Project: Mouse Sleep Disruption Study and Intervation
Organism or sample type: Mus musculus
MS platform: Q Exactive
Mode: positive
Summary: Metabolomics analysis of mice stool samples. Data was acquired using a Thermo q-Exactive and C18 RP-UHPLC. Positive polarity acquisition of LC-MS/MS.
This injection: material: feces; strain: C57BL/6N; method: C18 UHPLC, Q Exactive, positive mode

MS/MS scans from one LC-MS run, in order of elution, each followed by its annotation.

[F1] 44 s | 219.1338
60.045 76 C2H6NO+
72.081 41 C4H10N+
84.045 26 C4H6NO+
86.097 43 C5H12N+
102.055 19 C4H8NO2+
130.050 62 C5H8NO3+
132.102 100 C6H14NO2+
148.060 37 C5H10NO4+
159.113 32 C7H15N2O2+
173.128 34 C8H17N2O2+
Assignment: Ion C9H19N2O4+, likely [M+H]+ of C9H18N2O4; structure open. Likely class: Carboxylic acids and derivatives. (p = 0.98)

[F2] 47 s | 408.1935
70.065 62 C4H8N+
84.081 37 C5H10N+
86.097 95 C5H12N+
120.081 100
129.102 25 C6H13N2O+
130.086 36 C6H12NO2+
136.076 37 C8H10NO+
147.113 51 C6H15N2O2+
233.165 28
324.155 27 C15H22N3O5+
Assignment: Best formula C20H26FN3O5 as [M+H]+; not identified further.

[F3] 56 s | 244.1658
69.070 20 C5H9+
70.065 40 C4H8N+
72.081 87 C4H10N+
84.045 16 C4H6NO+
84.081 88 C5H10N+
86.097 100 C5H12N+
129.102 55 C6H13N2O+
130.086 19 C6H12NO2+
140.107 40 C8H14NO+
147.113 21 C6H15N2O2+
Assignment: Ion C11H22N3O3+, likely [M+H]+ of C11H21N3O3; structure open. Likely class: Carboxylic acids and derivatives. (p = 0.85)

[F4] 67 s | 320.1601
70.065 30 C4H8N+
72.081 100 C4H10N+
84.081 20 C5H10N+
86.097 66 C5H12N+
132.102 23 C6H14NO2+
143.118 70 C7H15N2O+
150.058 43
171.113 38 C8H15N2O2+
285.123 48 C16H17N2O3+
303.133 48 C16H19N2O4+
Assignment: Best ion formula, uncertain: C16H22N3O4+. Another ion of the same compound would help confirm this. (p = 0.82)

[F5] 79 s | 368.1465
70.066 44 C4H8N+
72.081 100 C4H10N+
84.081 55 C5H10N+
86.097 85 C5H12N+
110.071 69 C5H8N3+
120.081 46
143.082 50 C6H11N2O2+
159.113 61 C7H15N2O2+
284.160 48 C13H22N3O4+
315.133 57
Assignment: Ion C16H22N3O7+, likely [M+H]+ of C16H21N3O7; structure open. (p = 0.98)

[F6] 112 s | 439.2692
70.065 26 C4H8N+
72.081 18 C4H10N+
84.081 15 C5H10N+
86.097 63 C5H12N+
110.071 100 C5H8N3+
136.076 15 C8H10NO+
195.088 63 C8H11N4O2+
290.161 17 C14H20N5O2+
308.171 16 C14H22N5O3+
439.270 17 C20H35N6O5+ (precursor)
Assignment: Ion C20H35N6O5+, likely [M+H]+ of C20H34N6O5; structure open. Likely class: Polypeptides. (p = 0.95)

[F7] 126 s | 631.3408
60.045 30 C2H6NO+
70.065 34 C4H8N+
72.081 26 C4H10N+
86.097 100 C5H12N+
105.066 48 C3H9N2O2+
181.061 22 C8H9N2O3+
215.139 16 C10H19N2O3+
216.098 98
285.123 16 C16H17N2O3+
352.221 26
Assignment: Ion C26H47N8O10+, likely [M+H]+ of C26H46N8O10; structure open. (p = 0.91)

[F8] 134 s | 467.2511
70.066 67 C4H8N+
72.081 70 C4H10N+
74.060 60 C3H8NO+
84.081 25 C5H10N+
86.097 94 C5H12N+
120.081 55
166.086 44 C9H12NO2+
173.129 100 C8H17N2O2+
201.124 40 C9H17N2O3+
267.134 78 C13H19N2O4+
Assignment: Ion C22H35N4O7+, likely [M+H]+ of C22H34N4O7; structure open. Likely class: Polypeptides. (p = 0.93)

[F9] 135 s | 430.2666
70.065 21 C4H8N+
72.081 32 C4H10N+
75.056 12 C2H7N2O+
86.097 100 C5H12N+
132.102 11 C6H14NO2+
169.061 15 C7H9N2O3+
173.129 15 C8H17N2O2+
186.087 35 C7H12N3O3+
237.124 13 C12H17N2O3+
245.186 13 C12H25N2O3+
Assignment: Ion C19H36N5O6+, likely [M+H]+ of C19H35N5O6; structure open. (p = 0.93)

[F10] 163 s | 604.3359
70.065 100 C4H8N+
72.081 36 C4H10N+
86.097 67 C5H12N+
120.081 41
132.102 15 C6H14NO2+
136.076 13 C8H10NO+
215.139 20 C10H19N2O3+
219.150 20 C13H19N2O+
229.155 90 C11H21N2O3+
247.144 12 C14H19N2O2+
Assignment: The ion is C30H46N5O8+. Likely class: Polypeptides. (p = 0.95)

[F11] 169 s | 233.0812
129.070 8 C10H9+
157.065 8 C11H9O+
160.052 7
174.068 12 C11H10O2+•
175.075 100 C11H11O2+
176.079 13
187.076 29 C12H11O2+
189.091 18 C12H13O2+
215.070 9 C13H11O3+
233.081 22 C13H13O4+ (precursor)
Assignment: The ion is C13H13O4+. (p = 1.00)

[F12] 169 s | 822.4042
70.065 100 C4H8N+
72.081 22 C4H10N+
86.097 29 C5H12N+
120.081 21
141.102 25 C7H13N2O+
169.097 66 C8H13N2O2+
240.170 11
249.123 10 C13H17N2O3+
268.166 20 C13H22N3O3+
279.134 28 C14H19N2O4+
Assignment: Ion C41H56N7O11+, likely [M+H]+ of C41H55N7O11; structure open. Likely class: Carboxylic acids and derivatives. (p = 0.95)

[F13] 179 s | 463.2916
70.065 17 C4H8N+
72.081 9 C4H10N+
86.097 100 C5H12N+
120.081 57
150.059 14
157.134 19 C8H17N2O+
185.129 17 C9H17N2O2+
191.118 11 C11H15N2O+
219.113 9 C12H15N2O2+
279.170 20 C15H23N2O3+
Assignment: Ion C24H39N4O5+, likely [M+H]+ of C24H38N4O5; structure open. (p = 0.96)

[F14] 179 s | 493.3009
70.065 26 C4H8N+
72.081 18 C4H10N+
84.081 11 C5H10N+
86.097 100 C5H12N+
120.081 46
184.074 22
187.144 12 C9H19N2O2+
215.140 8 C10H19N2O3+
221.129 11 C12H17N2O2+
279.170 9 C15H23N2O3+
Assignment: Ion C25H41N4O6+, likely [M+H]+ of C25H40N4O6; structure open. Likely class: Polypeptides. (p = 0.96)

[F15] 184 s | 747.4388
70.065 89 C4H8N+
72.081 34 C4H10N+
84.081 20 C5H10N+
86.097 100 C5H12N+
120.081 27
136.076 15 C8H10NO+
159.092 21 C10H11N2+
413.253 26
521.269 22
747.440 33 C34H60N8NaO9+ (precursor)
Assignment: Ion C34H60N8NaO9+, likely [M+Na]+ of C34H60N8O9; structure open. Another ion of the same compound would help confirm this. (p = 0.91)

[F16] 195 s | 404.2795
70.065 32
84.081 18
86.097 100
93.070 20 C7H9+
95.086 19 C7H11+
120.081 20
121.101 16 C9H13+
351.233 25 C24H31O2+
369.243 25 C24H33O3+
404.281 90 C24H38NO4+ (precursor)
Assignment: Formula only (level 4): ion C24H38NO4+; adduct uncertain.

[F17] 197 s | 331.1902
95.086 8 C7H11+
149.060 60 C9H9O2+
209.133 14 C16H17+
211.112 46 C15H15O+
249.164 9 C19H21+
267.174 100 C19H23O+
268.178 23
285.185 39 C19H25O2+
286.188 8
331.189 13 C20H27O4+ (precursor)
Assignment: The ion is C20H27O4+. Likely class: Prenol lipids. (p = 1.00)

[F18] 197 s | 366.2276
59.050 9 C3H7O+
209.133 10
211.112 25
249.164 7 C19H21+
267.174 100 C19H23O+
268.178 21
285.185 24 C19H25O2+
313.179 20 C20H25O3+
331.190 41 C20H27O4+
332.194 10
Assignment: Ion C20H32NO5+, likely [M+NH4]+ of C20H28O5; structure open. Likely class: Prenol lipids. (p = 0.95)

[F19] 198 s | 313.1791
81.070 14 C6H9+
93.070 8 C7H9+
95.086 14 C7H11+
107.086 9 C8H11+
173.096 9 C12H13O+
209.133 12 C16H17+
211.112 42 C15H15O+
267.174 100 C19H23O+
268.177 26
313.179 15 C20H25O3+ (precursor)
Assignment: The ion is C20H25O3+. (p = 1.00) May be an in-source fragment of F18.

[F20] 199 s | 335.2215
93.070 20 C7H9+
95.086 22 C7H11+
147.117 26 C11H15+
149.133 23 C11H17+
193.123 18 C12H17O2+
253.196 27 C19H25+
271.206 64 C19H27O+
289.216 100 C19H29O2+
290.220 23
299.200 17 C20H27O2+
Assignment: The ion is C20H31O4+. (p = 1.00)

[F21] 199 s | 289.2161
93.070 50 C7H9+
105.070 31 C8H9+
147.117 54 C11H15+
189.127 100 C13H17O+
201.128 56 C14H17O+
207.138 51 C13H19O2+
219.138 32 C14H19O2+
229.195 34 C17H25+
271.206 49 C19H27O+
289.216 50 C19H29O2+ (precursor)
Assignment: The ion is C19H29O2+. (p = 1.00) May be an in-source fragment of F20.

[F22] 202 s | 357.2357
81.070 6 C6H9+
84.081 100 C5H10N+
95.086 6 C7H11+
129.102 16 C6H13N2O+
130.086 38 C6H12NO2+
147.113 17 C6H15N2O2+
293.222 8 C17H29N2O2+
321.215 9
339.227 6 C18H31N2O4+
357.239 24 C18H33N2O5+ (precursor)
Assignment: Ion C18H33N2O5+, likely [M+H]+ of C18H32N2O5; structure open. Likely class: Carboxylic acids and derivatives. (p = 0.95)

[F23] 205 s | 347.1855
159.081 11 C11H11O+
161.060 10 C10H9O2+
201.091 100 C13H13O2+
202.094 14
227.107 10 C15H15O2+
267.174 44 C19H23O+
283.169 11 C19H23O2+
329.175 59 C20H25O4+
330.178 14
331.190 14
Assignment: The ion is C20H27O5+. (p = 1.00)

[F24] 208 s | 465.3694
112.076 14 C6H10NO+
152.057 10
394.311 39 C27H40NO+
395.315 12
411.336 11 C27H43N2O+
412.323 19 C27H42NO2+
429.348 12 C27H45N2O2+
447.358 15 C27H47N2O3+
448.347 10
465.369 100 C27H49N2O4+ (precursor)
Assignment: The ion is C27H49N2O4+. Likely class: Steroids and steroid derivatives. (p = 1.00)

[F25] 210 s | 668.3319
70.065 8
86.097 12
118.086 7
213.164 6 C16H21+
227.178 4 C17H23+
337.253 4 C24H33O+
355.264 100 C24H35O2+
356.267 22
373.274 68 C24H37O3+
374.277 18
Assignment: Ion C30H54NO13S+, likely [M+NH4]+ of C30H50O13S; structure open. Likely class: Steroids and steroid derivatives. (p = 0.96)

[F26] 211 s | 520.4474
72.081 42 C4H10N+
107.086 11 C8H11+
145.101 14 C11H13+
159.117 11 C12H15+
173.133 21 C13H17+
175.149 15 C13H19+
396.325 11
414.337 21
503.423 16 C31H55N2O3+
520.448 100 C31H58N3O3+ (precursor)
Assignment: The ion is C31H58N3O3+. Likely class: Steroids and steroid derivatives. (p = 1.00)

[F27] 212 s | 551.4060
112.076 14 C6H10NO+
126.091 33 C7H12NO+
143.118 14 C7H15N2O+
394.311 7
412.320 9
430.332 10 C27H44NO3+
448.342 8 C27H46NO4+
515.385 6 C31H51N2O4+
533.394 7 C31H53N2O5+
551.406 100 C31H55N2O6+ (precursor)
Assignment: Ion C31H55N2O6+, likely [M+H]+ of C31H54N2O6; structure open. Likely class: Steroids and steroid derivatives. (p = 0.95).
Structure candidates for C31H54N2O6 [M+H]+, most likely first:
- CC(CCC(=O)NCCCNCCCC(=O)O)C1CCC2C3C(O)CC4CC(O)CCC4(C)C3CC(O)C12C (in silico) 15%
- not listed 85%

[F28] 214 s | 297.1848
91.054 46 C7H7+
147.117 10 C11H15+
173.133 21 C13H17+
209.133 100 C16H17+
210.136 18
232.928 16
250.938 11
251.179 85 C19H23+
252.183 22
297.185 57 C20H25O2+ (precursor)
Assignment: Ion C20H25O2+, likely [M+H]+ of C20H24O2; structure open. (p = 0.90).
Structure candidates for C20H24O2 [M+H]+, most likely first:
- CC(C)c1ccc2c(c1)CCC1C3=C(CCC21C)C(=O)OC3 44%
- not listed 56%

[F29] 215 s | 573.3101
70.065 4 C4H8N+
86.097 33 C5H12N+
120.081 100
121.084 6
166.087 8 C9H12NO2+
233.165 33 C14H21N2O+
261.160 17 C15H21N2O2+
313.155 27 C18H21N2O3+
356.268 10
374.278 4
Assignment: Ion C33H41N4O5+, likely [M+H]+ of C33H40N4O5; structure open. (p = 0.94).
Structure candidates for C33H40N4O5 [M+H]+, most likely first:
- CCC(C)C(NC(=O)C(N)Cc1ccccc1)C(=O)NC(Cc1ccccc1)C(=O)NC(Cc1ccccc1)C(=O)O (in silico) 6%
- CC(C)CC(N)C(=O)NC(Cc1ccccc1)C(=O)NC(Cc1ccccc1)C(=O)NC(Cc1ccccc1)C(=O)O (in silico) 5%
- not listed 89%

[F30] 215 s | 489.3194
95.086 31 C7H11+
107.086 28 C8H11+
119.086 40 C9H11+
133.101 37 C10H13+
145.101 35 C11H13+
157.101 28 C12H13+
159.117 61 C12H15+
161.133 100 C12H17+
173.133 73 C13H17+
187.148 29 C14H19+
Assignment: Level 3: related to the [M+H]+ ion of 11-Anhydro-16-oxoalisol A, CC(CC(O)C(O)C(C)(C)O)C1=C2C=CC3C4(C)CCC(=O)C(C)(C)C4CCC3(C)C2(C)CC1=O, with +O -CH2 (+1.9793 Da). (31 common, 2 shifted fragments) Ion C29H45O6+, neutral C29H44O6. The formula is firmer than the structure.
